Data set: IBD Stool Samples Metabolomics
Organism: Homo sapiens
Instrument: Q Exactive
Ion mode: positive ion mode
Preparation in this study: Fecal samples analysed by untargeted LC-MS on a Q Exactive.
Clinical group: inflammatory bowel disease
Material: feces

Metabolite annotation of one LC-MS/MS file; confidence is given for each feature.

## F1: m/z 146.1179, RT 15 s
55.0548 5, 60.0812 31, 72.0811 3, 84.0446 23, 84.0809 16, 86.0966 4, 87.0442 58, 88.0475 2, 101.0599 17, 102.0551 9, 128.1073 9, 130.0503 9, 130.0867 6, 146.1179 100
The ion is C7H16NO2+.
Annotated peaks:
  146.1179 C7H16NO2+ (precursor)
  130.0867 C6H12NO2+ loss of CH4
  128.1073 C7H14NO+ loss of H2O
  102.0551 C4H8NO2+ loss of C3H8
  101.0599 C5H9O2+ loss of C2H7N
  87.0442 C4H7O2+ loss of C3H9N
  86.0966 C5H12N+ loss of C2H4O2
  84.0809 C5H10N+ loss of C2H6O2
  84.0446 C4H6NO+ loss of C3H10O
  72.0811 C4H10N+ loss of C3H6O2
  60.0812 C3H10N+ loss of C4H6O2
  55.0548 C4H7+ loss of C3H9NO2

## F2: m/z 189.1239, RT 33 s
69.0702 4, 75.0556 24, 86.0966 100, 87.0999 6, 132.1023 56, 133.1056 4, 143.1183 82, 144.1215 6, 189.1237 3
Likely formula C8H16N2O3 ([M+H]+, ion C8H17N2O3+). Class: Carboxylic acids and derivatives.
Annotated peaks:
  189.1237 C8H17N2O3+ (precursor)
  143.1183 C7H15N2O+ loss of CH2O2
  132.1023 C6H14NO2+ loss of C2H3NO
  86.0966 C5H12N+ loss of C3H5NO3
  75.0556 C2H7N2O+ loss of C6H10O2
  69.0702 C5H9+ loss of C3H8N2O3
Candidates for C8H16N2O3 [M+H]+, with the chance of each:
  Gly-Ile, CCC(C)C(NC(=O)CN)C(=O)O 15%
  Gly-Leu, CC(C)CC(NC(=O)CN)C(=O)O 12%
  other 73%

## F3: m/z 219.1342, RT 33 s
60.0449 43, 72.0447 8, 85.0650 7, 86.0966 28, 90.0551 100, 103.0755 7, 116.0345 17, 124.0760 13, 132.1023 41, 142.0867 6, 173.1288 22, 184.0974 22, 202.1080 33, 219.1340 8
Likely formula C9H18N2O4 ([M+H]+, ion C9H19N2O4+). Class: Carboxylic acids and derivatives.
Annotated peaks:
  219.1340 C9H19N2O4+ (precursor)
  202.1080 C9H16NO4+ loss of NH3
  184.0974 C9H14NO3+ loss of H2O + NH3
  173.1288 C8H17N2O2+ loss of CH2O2
  142.0867 C7H12NO2+ loss of C2H7NO2
  132.1023 C6H14NO2+ loss of C3H5NO2
  124.0760 C7H10NO+ loss of C2H9NO3
  116.0345 C4H6NO3+ loss of C5H13NO
  103.0755 C5H11O2+ loss of C4H8N2O2
  90.0551 C3H8NO2+ loss of C6H11NO2
  86.0966 C5H12N+ loss of C4H7NO4
  85.0650 C5H9O+ loss of C4H10N2O3
  72.0447 C3H6NO+ loss of C6H13NO3
  60.0449 C2H6NO+ loss of C7H13NO3
Candidates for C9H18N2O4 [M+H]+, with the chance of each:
  Pantothenamide, CC(C)(CO)C(O)C(=O)NCCC(N)=O 47%
  CC(C)(CN)C(O)C(=O)NCCC(=O)O 4%
  other 49%

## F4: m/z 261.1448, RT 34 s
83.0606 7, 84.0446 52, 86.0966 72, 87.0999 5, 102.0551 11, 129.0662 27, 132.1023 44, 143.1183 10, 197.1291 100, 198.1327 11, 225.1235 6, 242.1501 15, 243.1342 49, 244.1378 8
Likely formula C11H20N2O5 ([M+H]+, ion C11H21N2O5+). Class: Carboxylic acids and derivatives.
Annotated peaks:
  243.1342 C11H19N2O4+ loss of H2O
  225.1235 C11H17N2O3+ loss of 2 H2O
  197.1291 C10H17N2O2+ loss of CH2O2 + H2O
  143.1183 C7H15N2O+ loss of C4H6O4
  132.1023 C6H14NO2+ loss of C5H7NO3
  129.0662 C5H9N2O2+ loss of C6H12O3
  102.0551 C4H8NO2+ loss of C7H13NO3
  86.0966 C5H12N+ loss of C6H9NO5
  84.0446 C4H6NO+ loss of C7H15NO4
  83.0606 C4H7N2+ loss of C7H14O5
Candidates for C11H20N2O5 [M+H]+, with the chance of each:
  glutamylisoleucine, CCC(C)C(NC(=O)C(N)CCC(=O)O)C(=O)O 43%
  Glu-Leu, CC(C)CC(NC(=O)C(N)CCC(=O)O)C(=O)O 3%
  gamma-Glu-Ile, CCC(C)C(NC(=O)CCC(N)C(=O)O)C(=O)O 3%
  other 51%

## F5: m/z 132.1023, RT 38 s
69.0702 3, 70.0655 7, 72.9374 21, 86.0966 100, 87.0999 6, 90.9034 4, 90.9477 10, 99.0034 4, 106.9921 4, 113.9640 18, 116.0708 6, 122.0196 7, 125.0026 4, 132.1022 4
Likely formula C6H13NO2 ([M+H]+, ion C6H14NO2+). Class: Carboxylic acids and derivatives.
Annotated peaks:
  132.1022 C6H14NO2+ (precursor)
  116.0708 C5H10NO2+ loss of CH4
  86.0966 C5H12N+ loss of CH2O2
  70.0655 C4H8N+ loss of C2H6O2
Candidates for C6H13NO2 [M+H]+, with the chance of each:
  Leucine, CC(C)CC(N)C(=O)O 14%
  Isoleucine, CCC(C)C(N)C(=O)O 12%
  Norleucine, CCCCC(N)C(=O)O 5%
  other 69%

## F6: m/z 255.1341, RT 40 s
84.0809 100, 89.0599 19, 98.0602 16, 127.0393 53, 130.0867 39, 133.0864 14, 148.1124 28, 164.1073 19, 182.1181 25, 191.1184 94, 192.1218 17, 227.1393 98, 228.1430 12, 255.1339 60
The ion is C12H19N2O4+. Class: Carboxylic acids and derivatives.
Annotated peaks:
  255.1339 C12H19N2O4+ (precursor)
  227.1393 C11H19N2O3+ loss of CO
  191.1184 C11H15N2O+ loss of CH2O2 + H2O
  182.1181 C10H16NO2+ loss of C2H3NO2
  164.1073 C10H14NO+ loss of C2H5NO3
  148.1124 C10H14N+ loss of C2H5NO4
  133.0864 C6H13O3+ loss of C6H6N2O
  130.0867 C6H12NO2+ loss of C6H7NO2
  127.0393 C6H7O3+ loss of C6H12N2O
  98.0602 C5H8NO+ loss of C7H11NO3
  89.0599 C4H9O2+ loss of C8H10N2O2
  84.0809 C5H10N+ loss of C7H9NO4

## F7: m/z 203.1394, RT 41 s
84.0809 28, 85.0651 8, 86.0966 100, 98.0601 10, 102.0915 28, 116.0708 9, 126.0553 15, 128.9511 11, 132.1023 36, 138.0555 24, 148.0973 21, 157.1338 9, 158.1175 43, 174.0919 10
Likely formula C9H18N2O3 ([M+H]+, ion C9H19N2O3+).
Annotated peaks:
  158.1175 C8H16NO2+ loss of CH3NO
  157.1338 C8H17N2O+ loss of CH2O2
  148.0973 C6H14NO3+ loss of C3H5N
  132.1023 C6H14NO2+ loss of C3H5NO
  126.0553 C6H8NO2+ loss of C3H11NO
  116.0708 C5H10NO2+ loss of C4H9NO
  102.0915 C5H12NO+ loss of C4H7NO2
  98.0601 C5H8NO+ loss of C4H11NO2
  86.0966 C5H12N+ loss of C4H7NO3
  85.0651 C5H9O+ loss of C4H10N2O2
  84.0809 C5H10N+ loss of C4H9NO3
Candidates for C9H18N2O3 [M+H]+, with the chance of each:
  Ala-Leu, CC(C)CC(NC(=O)C(C)N)C(=O)O 20%
  Ala-Ile, CCC(C)C(NC(=O)C(C)N)C(=O)O 6%
  Leu-ala, CC(C)CC(N)C(=O)NC(C)C(=O)O 3%
  other 71%

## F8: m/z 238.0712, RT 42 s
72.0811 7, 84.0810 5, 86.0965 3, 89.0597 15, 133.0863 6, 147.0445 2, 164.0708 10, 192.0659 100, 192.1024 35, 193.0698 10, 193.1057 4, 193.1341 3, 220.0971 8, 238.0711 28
Likely formula C11H11NO5 ([M+H]+, ion C11H12NO5+).
Annotated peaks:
  238.0711 C11H12NO5+ (precursor)
  192.0659 C10H10NO3+ loss of CH2O2
  164.0708 C9H10NO2+ loss of C2H2O3

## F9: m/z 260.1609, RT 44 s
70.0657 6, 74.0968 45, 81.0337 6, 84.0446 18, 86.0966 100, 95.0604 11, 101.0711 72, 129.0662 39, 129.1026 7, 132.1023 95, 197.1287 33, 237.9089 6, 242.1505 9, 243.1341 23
Likely formula C11H21N3O4 ([M+H]+, ion C11H22N3O4+). Class: Carboxylic acids and derivatives.
Annotated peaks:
  243.1341 C11H19N2O4+ loss of NH3
  242.1505 C11H20N3O3+ loss of H2O
  197.1287 C10H17N2O2+ loss of CH5NO2
  132.1023 C6H14NO2+ loss of C5H8N2O2
  129.1026 C6H13N2O+ loss of C5H9NO3
  129.0662 C5H9N2O2+ loss of C6H13NO2
  101.0711 C4H9N2O+ loss of C7H13NO3
  95.0604 C5H7N2+ loss of C6H15NO4
  86.0966 C5H12N+ loss of C6H10N2O4
  84.0446 C4H6NO+ loss of C7H16N2O3
  81.0337 C5H5O+ loss of C6H17N3O3
  74.0968 C4H12N+ loss of C7H10N2O4
  70.0657 C4H8N+ loss of C7H14N2O4

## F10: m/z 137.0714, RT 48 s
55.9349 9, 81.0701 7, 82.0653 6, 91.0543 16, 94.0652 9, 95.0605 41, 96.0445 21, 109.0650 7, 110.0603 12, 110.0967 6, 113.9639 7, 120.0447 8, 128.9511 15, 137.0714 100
The ion is C7H9N2O+.
Annotated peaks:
  137.0714 C7H9N2O+ (precursor)
  120.0447 C7H6NO+ loss of NH3
  110.0603 C6H8NO+ loss of HCN
  96.0445 C5H6NO+ loss of C2H3N
  95.0605 C5H7N2+ loss of C2H2O
  94.0652 C6H8N+ loss of HNCO
  82.0653 C5H8N+ loss of C2HNO
  81.0701 C6H9+ loss of CN2O

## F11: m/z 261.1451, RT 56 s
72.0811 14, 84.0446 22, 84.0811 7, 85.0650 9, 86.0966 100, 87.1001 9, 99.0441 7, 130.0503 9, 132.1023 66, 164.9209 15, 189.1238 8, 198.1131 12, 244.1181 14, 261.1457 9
[M+H]+ of C11H20N2O5. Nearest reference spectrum gamma-Glutamylleucine, CC(C)CC(N=C(O)CCC(N)C(=O)O)C(=O)O; the fit is partial, so an isomer is as likely. Belongs to Organic acids and derivatives / Carboxylic acids and derivatives.
Annotated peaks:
  261.1457 C11H21N2O5+ (precursor)
  244.1181 C11H18NO5+ loss of NH3
  198.1131 C10H16NO3+ loss of CH5NO2
  132.1023 C6H14NO2+ loss of C5H7NO3
  130.0503 C5H8NO3+ loss of C6H13NO2
  86.0966 C5H12N+ loss of C6H9NO5
  84.0446 C4H6NO+ loss of C7H15NO4

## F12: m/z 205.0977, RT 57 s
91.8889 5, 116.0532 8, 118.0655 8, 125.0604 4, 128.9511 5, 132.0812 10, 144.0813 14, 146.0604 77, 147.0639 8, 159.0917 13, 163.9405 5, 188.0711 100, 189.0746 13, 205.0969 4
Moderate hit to Tryptophan, NC(Cc1c[nH]c2ccccc12)C(=O)O; C11H12N2O2 as [M+H]+. The formula is firmer than the structure. The spectrum does not separate it from O=C(O)CNCc1c[nH]c2ccccc12. (Organoheterocyclic compounds / Indoles and derivatives).
Annotated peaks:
  205.0969 C11H13N2O2+ (precursor)
  188.0711 C11H10NO2+ loss of NH3
  159.0917 C10H11N2+ loss of CH2O2
  146.0604 C9H8NO+ loss of C2H5NO
  144.0813 C10H10N+ loss of CH3NO2
  132.0812 C9H10N+ loss of C2H3NO2
  118.0655 C8H8N+ loss of C3H5NO2

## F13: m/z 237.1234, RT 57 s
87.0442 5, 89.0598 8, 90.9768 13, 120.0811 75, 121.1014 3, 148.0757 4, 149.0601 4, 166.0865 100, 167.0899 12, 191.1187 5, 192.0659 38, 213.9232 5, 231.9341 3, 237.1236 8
The ion is C12H17N2O3+. Class: Carboxylic acids and derivatives.
Annotated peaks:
  237.1236 C12H17N2O3+ (precursor)
  192.0659 C10H10NO3+ loss of C2H7N
  191.1187 C11H15N2O+ loss of CH2O2
  166.0865 C9H12NO2+ loss of C3H5NO
  149.0601 C9H9O2+ loss of C3H8N2O
  120.0811 C8H10N+ loss of C4H7NO3
  87.0442 C4H7O2+ loss of C8H10N2O
Candidates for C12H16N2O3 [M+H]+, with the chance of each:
  Ala-phe, CC(N)C(=O)NC(Cc1ccccc1)C(=O)O 29%
  2-(ethylcarbamoylamino)-3-phenylpropanoic acid, CCNC(=O)NC(Cc1ccccc1)C(=O)O 8%
  beta-Ala-Phe, NCCC(=O)NC(Cc1ccccc1)C(=O)O 3%
  other 60%

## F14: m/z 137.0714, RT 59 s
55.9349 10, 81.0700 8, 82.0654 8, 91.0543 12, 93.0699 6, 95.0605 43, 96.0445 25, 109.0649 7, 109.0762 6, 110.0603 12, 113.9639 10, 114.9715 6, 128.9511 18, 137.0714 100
The ion is C7H9N2O+.
Annotated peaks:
  137.0714 C7H9N2O+ (precursor)
  110.0603 C6H8NO+ loss of HCN
  109.0762 C6H9N2+ loss of CO
  96.0445 C5H6NO+ loss of C2H3N
  95.0605 C5H7N2+ loss of C2H2O
  82.0654 C5H8N+ loss of C2HNO
  81.0700 C6H9+ loss of CN2O

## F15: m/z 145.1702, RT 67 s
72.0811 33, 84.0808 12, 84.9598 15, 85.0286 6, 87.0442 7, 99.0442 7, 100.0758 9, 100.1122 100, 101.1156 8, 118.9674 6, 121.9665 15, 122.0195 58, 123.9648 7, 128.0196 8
Likely formula C8H20N2 ([M+H]+, ion C8H21N2+). Class: Organonitrogen compounds.
Annotated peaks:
  100.1122 C6H14N+ loss of C2H7N
  72.0811 C4H10N+ loss of C4H11N

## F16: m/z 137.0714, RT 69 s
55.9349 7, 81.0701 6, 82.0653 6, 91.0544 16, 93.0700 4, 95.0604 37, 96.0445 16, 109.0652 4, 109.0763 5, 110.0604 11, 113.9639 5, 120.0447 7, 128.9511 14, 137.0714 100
The ion is C7H9N2O+.
Annotated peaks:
  137.0714 C7H9N2O+ (precursor)
  120.0447 C7H6NO+ loss of NH3
  110.0604 C6H8NO+ loss of HCN
  109.0763 C6H9N2+ loss of CO
  96.0445 C5H6NO+ loss of C2H3N
  95.0604 C5H7N2+ loss of C2H2O
  82.0653 C5H8N+ loss of C2HNO
  81.0701 C6H9+ loss of CN2O

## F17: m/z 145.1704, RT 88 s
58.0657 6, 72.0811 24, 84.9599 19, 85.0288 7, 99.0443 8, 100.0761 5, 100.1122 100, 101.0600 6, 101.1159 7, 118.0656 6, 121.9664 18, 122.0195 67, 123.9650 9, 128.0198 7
Likely formula C8H20N2 ([M+H]+, ion C8H21N2+). Class: Organonitrogen compounds.
Annotated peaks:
  100.1122 C6H14N+ loss of C2H7N
  72.0811 C4H10N+ loss of C4H11N
  58.0657 C3H8N+ loss of C5H13N

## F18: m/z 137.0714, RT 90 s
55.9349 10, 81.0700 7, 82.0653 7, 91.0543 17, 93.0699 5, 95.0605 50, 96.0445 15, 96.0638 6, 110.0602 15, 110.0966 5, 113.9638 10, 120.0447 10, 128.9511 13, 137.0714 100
The ion is C7H9N2O+.
Annotated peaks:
  137.0714 C7H9N2O+ (precursor)
  120.0447 C7H6NO+ loss of NH3
  110.0602 C6H8NO+ loss of HCN
  96.0445 C5H6NO+ loss of C2H3N
  95.0605 C5H7N2+ loss of C2H2O
  82.0653 C5H8N+ loss of C2HNO
  81.0700 C6H9+ loss of CN2O

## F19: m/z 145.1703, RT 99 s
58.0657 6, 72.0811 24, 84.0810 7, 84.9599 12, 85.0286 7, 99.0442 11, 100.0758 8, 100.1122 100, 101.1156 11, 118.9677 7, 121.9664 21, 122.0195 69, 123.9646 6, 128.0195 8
Likely formula C8H20N2 ([M+H]+, ion C8H21N2+). Class: Organonitrogen compounds.
Annotated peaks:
  100.1122 C6H14N+ loss of C2H7N
  72.0811 C4H10N+ loss of C4H11N
  58.0657 C3H8N+ loss of C5H13N

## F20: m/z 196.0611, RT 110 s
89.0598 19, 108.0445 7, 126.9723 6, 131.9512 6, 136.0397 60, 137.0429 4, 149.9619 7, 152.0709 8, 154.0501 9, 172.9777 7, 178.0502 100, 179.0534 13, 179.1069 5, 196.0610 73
Tentative: N-Acetyl Mesalazine (C9H9NO4, [M+H]+), CC(=O)Nc1ccc(O)c(C(=O)O)c1, or a close isomer. Class: Benzene and substituted derivatives.
Annotated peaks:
  196.0610 C9H10NO4+ (precursor)
  178.0502 C9H8NO3+ loss of H2O
  154.0501 C7H8NO3+ loss of C2H2O
  152.0709 C8H10NO2+ loss of CO2
  136.0397 C7H6NO2+ loss of C2H4O2
  108.0445 C6H6NO+ loss of C3H4O3

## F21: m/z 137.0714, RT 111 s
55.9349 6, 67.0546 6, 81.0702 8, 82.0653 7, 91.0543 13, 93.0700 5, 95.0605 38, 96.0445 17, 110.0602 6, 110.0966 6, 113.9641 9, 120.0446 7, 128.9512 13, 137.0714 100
The ion is C7H9N2O+.
Annotated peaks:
  137.0714 C7H9N2O+ (precursor)
  120.0446 C7H6NO+ loss of NH3
  110.0602 C6H8NO+ loss of HCN
  96.0445 C5H6NO+ loss of C2H3N
  95.0605 C5H7N2+ loss of C2H2O
  82.0653 C5H8N+ loss of C2HNO
  81.0702 C6H9+ loss of CN2O
  67.0546 C5H7+ loss of C2H2N2O

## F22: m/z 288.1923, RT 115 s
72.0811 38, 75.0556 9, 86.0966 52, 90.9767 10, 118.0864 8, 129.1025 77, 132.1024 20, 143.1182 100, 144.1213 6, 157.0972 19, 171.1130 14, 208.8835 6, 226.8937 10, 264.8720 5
Likely formula C13H25N3O4 ([M+H]+, ion C13H26N3O4+).
Annotated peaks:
  171.1130 C8H15N2O2+ loss of C5H11NO2
  157.0972 C7H13N2O2+ loss of C6H13NO2
  143.1182 C7H15N2O+ loss of C6H11NO3
  132.1024 C6H14NO2+ loss of C7H12N2O2
  129.1025 C6H13N2O+ loss of C7H13NO3
  118.0864 C5H12NO2+ loss of C8H14N2O2
  86.0966 C5H12N+
  75.0556 C2H7N2O+
  72.0811 C4H10N+
Candidates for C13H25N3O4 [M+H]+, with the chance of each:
  Gly-Ile-Val, CCC(C)C(NC(=O)CN)C(=O)NC(C(=O)O)C(C)C 7%
  Gly-Val-Ile, CCC(C)C(NC(=O)C(NC(=O)CN)C(C)C)C(=O)O 6%
  other 87%

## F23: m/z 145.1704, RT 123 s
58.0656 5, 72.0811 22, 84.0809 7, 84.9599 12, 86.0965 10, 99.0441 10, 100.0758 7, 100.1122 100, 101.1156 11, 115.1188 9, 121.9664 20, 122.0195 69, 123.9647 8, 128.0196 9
Likely formula C8H20N2 ([M+H]+, ion C8H21N2+). Class: Organonitrogen compounds.
Annotated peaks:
  100.1122 C6H14N+ loss of C2H7N
  86.0965 C5H12N+ loss of C3H9N
  72.0811 C4H10N+ loss of C4H11N
  58.0656 C3H8N+ loss of C5H13N

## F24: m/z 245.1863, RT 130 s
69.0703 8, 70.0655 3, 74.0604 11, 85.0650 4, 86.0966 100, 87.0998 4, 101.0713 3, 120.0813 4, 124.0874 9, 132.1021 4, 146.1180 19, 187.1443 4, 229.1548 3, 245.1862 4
Level 3: C12H24N2O3 | [M+H]+ | H-Leu-Ile-OH or isomer | CC(C)CC(N)C(=O)NC(C(=O)O)C(C)CC. Class: Organic acids and derivatives / Carboxylic acids and derivatives.
Annotated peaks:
  245.1862 C12H25N2O3+ (precursor)
  146.1180 C7H16NO2+ loss of C5H9NO
  132.1021 C6H14NO2+ loss of C6H11NO
  120.0813 C8H10N+ loss of C4H15NO3
  86.0966 C5H12N+ loss of C7H13NO3
  74.0604 C3H8NO+ loss of C9H17NO2
  70.0655 C4H8N+ loss of C8H17NO3
  69.0703 C5H9+ loss of C7H16N2O3

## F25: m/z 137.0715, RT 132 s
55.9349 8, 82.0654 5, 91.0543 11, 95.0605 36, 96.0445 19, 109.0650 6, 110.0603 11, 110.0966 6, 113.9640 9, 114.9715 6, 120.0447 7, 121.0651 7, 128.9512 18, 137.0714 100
The ion is C7H9N2O+.
Annotated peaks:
  137.0714 C7H9N2O+ (precursor)
  120.0447 C7H6NO+ loss of NH3
  110.0603 C6H8NO+ loss of HCN
  96.0445 C5H6NO+ loss of C2H3N
  95.0605 C5H7N2+ loss of C2H2O
  82.0654 C5H8N+ loss of C2HNO

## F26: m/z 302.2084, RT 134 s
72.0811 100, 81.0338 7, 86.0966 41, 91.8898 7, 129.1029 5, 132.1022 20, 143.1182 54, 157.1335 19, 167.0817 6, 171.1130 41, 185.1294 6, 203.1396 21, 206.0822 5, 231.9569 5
Likely formula C14H27N3O4 ([M+H]+, ion C14H28N3O4+).
Annotated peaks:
  203.1396 C9H19N2O3+ loss of C5H9NO
  185.1294 C9H17N2O2+ loss of C5H11NO2
  171.1130 C8H15N2O2+ loss of C6H13NO2
  157.1335 C8H17N2O+ loss of C6H11NO3
  143.1182 C7H15N2O+ loss of C7H13NO3
  132.1022 C6H14NO2+ loss of C8H14N2O2
  129.1029 C6H13N2O+ loss of C8H15NO3
  86.0966 C5H12N+
  81.0338 C5H5O+
  72.0811 C4H10N+
Candidates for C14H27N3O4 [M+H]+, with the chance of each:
  Ala-Val-Ile, CCC(C)C(NC(=O)C(NC(=O)C(C)N)C(C)C)C(=O)O 17%
  Ala-Val-Leu, CC(C)CC(NC(=O)C(NC(=O)C(C)N)C(C)C)C(=O)O 12%
  other 71%

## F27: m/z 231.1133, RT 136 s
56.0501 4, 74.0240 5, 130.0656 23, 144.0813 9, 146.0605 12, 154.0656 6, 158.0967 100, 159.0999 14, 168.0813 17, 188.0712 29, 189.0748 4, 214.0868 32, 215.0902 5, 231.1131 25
[M+H]+, C13H14N2O2, CC1NC(C(=O)O)Cc2c1[nH]c1ccccc21, Tetrahydroharman-3-carboxylic acid [level 2]. Class: Alkaloids and derivatives > Harmala alkaloids.
Annotated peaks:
  231.1131 C13H15N2O2+ (precursor)
  214.0868 C13H12NO2+ loss of NH3
  188.0712 C11H10NO2+ loss of C2H5N
  168.0813 C12H10N+ loss of CH5NO2
  158.0967 C11H12N+ loss of C2H3NO2
  154.0656 C11H8N+ loss of C2H7NO2
  146.0605 C9H8NO+ loss of C4H7NO
  144.0813 C10H10N+ loss of C3H5NO2
  130.0656 C9H8N+ indolylmethyl (quinolinium)
  74.0240 C2H4NO2+ loss of C11H11N
  56.0501 C3H6N+ loss of C10H9NO2

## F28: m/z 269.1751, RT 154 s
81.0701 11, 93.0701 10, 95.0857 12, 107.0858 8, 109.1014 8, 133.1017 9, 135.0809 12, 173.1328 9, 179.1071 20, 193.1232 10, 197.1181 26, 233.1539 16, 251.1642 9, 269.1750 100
Ion C15H25O4+; neutral C15H24O4, RDBE 4; structure open.
Annotated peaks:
  269.1750 C15H25O4+ (precursor)
  251.1642 C15H23O3+ loss of H2O
  233.1539 C15H21O2+ loss of 2 H2O
  197.1181 C11H17O3+ loss of C4H8O
  193.1232 C12H17O2+ loss of C3H8O2
  179.1071 C11H15O2+ loss of C4H10O2
  173.1328 C13H17+ loss of C2H8O4
  135.0809 C9H11O+ loss of C6H14O3
  133.1017 C10H13+ loss of C5H12O4
  109.1014 C8H13+ loss of C7H12O4
  107.0858 C8H11+ loss of C7H14O4
  95.0857 C7H11+ loss of C8H14O4
  93.0701 C7H9+ loss of C8H16O4
  81.0701 C6H9+ loss of C9H16O4

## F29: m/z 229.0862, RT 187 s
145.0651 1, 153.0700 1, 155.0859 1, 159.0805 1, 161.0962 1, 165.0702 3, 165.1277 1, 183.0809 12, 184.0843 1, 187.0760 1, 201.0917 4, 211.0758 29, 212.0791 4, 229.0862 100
Likely formula C14H12O3 ([M+H]+, ion C14H13O3+).
Annotated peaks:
  229.0862 C14H13O3+ (precursor)
  211.0758 C14H11O2+ loss of H2O
  201.0917 C13H13O2+ loss of CO
  183.0809 C13H11O+ loss of CH2O2
  165.0702 C13H9+ loss of CH2O2 + H2O
  155.0859 C12H11+ loss of C2H2O3

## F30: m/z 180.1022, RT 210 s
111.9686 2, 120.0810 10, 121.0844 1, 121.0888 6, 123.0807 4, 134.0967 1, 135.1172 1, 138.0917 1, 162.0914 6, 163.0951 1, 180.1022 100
Likely formula C10H13NO2 ([M+H]+, ion C10H14NO2+).
Annotated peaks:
  180.1022 C10H14NO2+ (precursor)
  162.0914 C10H12NO+ loss of H2O
  138.0917 C8H12NO+ loss of C2H2O
  134.0967 C9H12N+ loss of CH2O2
  123.0807 C8H11O+ loss of C2H3NO
  121.0888 C8H11N+•
  120.0810 C8H10N+ loss of C2H4O2

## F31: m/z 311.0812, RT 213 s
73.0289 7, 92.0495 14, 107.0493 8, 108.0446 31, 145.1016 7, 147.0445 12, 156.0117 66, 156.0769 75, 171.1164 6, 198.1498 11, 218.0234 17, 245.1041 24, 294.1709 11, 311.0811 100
Tentative: Sulfadimethoxine (C12H14N4O4S, [M+H]+), COc1cc(NS(=O)(=O)c2ccc(N)cc2)nc(OC)n1, or a close isomer. The isomer Sulfadoxine (COc1ncnc(NS(=O)(=O)c2ccc(N)cc2)c1OC) fits about as well. (Benzenoids / Benzene and substituted derivatives).
Annotated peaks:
  311.0811 C12H15N4O4S+ (precursor)
  245.1041 C12H13N4O2+ loss of H2O2S
  218.0234 C6H8N3O4S+ loss of C6H7N
  156.0769 C6H10N3O2+ loss of C6H5NO2S
  156.0117 C6H6NO2S+ loss of C6H9N3O2
  108.0446 C6H6NO+
  92.0495 C6H6N+

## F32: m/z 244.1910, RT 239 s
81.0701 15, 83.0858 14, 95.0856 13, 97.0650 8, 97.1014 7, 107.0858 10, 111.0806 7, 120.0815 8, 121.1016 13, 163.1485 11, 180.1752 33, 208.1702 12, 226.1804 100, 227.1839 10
Likely formula C13H25NO3 ([M+H]+, ion C13H26NO3+). Class: Fatty Acyls.
Annotated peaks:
  226.1804 C13H24NO2+ loss of H2O
  208.1702 C13H22NO+ loss of 2 H2O
  180.1752 C12H22N+ loss of CH2O2 + H2O
  163.1485 C12H19+ loss of CH7NO3
  121.1016 C9H13+ loss of C4H13NO3
  120.0815 C8H10N+ loss of C5H16O3
  111.0806 C7H11O+ loss of C6H15NO2
  107.0858 C8H11+ loss of C5H15NO3
  97.1014 C7H13+ loss of C6H13NO3
  97.0650 C6H9O+ loss of C7H17NO2
  95.0856 C7H11+ loss of C6H15NO3
  83.0858 C6H11+ loss of C7H15NO3
  81.0701 C6H9+ loss of C7H17NO3
Candidates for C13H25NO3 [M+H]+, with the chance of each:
  13-amino-13-oxotridecanoic acid, NC(=O)CCCCCCCCCCCC(=O)O (in silico) 21%
  other 79%

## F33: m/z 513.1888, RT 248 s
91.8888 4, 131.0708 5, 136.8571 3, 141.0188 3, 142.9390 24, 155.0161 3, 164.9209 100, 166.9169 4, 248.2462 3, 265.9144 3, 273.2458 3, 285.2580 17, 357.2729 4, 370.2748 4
Unassigned.
